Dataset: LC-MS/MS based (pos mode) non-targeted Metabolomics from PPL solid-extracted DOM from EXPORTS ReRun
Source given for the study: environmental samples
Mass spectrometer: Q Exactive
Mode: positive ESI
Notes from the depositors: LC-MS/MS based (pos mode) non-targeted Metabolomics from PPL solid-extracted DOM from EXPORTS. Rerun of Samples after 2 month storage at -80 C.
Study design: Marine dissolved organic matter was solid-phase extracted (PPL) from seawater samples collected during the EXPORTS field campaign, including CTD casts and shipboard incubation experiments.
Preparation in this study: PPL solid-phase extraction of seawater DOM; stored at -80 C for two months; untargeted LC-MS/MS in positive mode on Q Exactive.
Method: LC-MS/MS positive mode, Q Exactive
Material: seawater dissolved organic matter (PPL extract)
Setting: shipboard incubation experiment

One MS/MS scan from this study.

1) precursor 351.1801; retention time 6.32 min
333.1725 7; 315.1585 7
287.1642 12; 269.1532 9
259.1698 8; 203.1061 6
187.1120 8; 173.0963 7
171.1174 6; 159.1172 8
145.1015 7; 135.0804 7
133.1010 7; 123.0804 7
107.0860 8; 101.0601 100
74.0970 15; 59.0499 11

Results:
1 (351.1801): Likely formula C19H26O6 ([M+H]+, ion C19H27O6+).
Peak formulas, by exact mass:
287.1642: C18H23O3+
259.1698: C17H23O2+
187.1120: C13H15O+
173.0963: C12H13O+
171.1174: C13H15+
159.1172: C12H15+
145.1015: C11H13+
135.0804: C9H11O+
133.1010: C10H13+
123.0804: C8H11O+
107.0860: C8H11+
101.0601: C5H9O2+
59.0499: C3H7O+
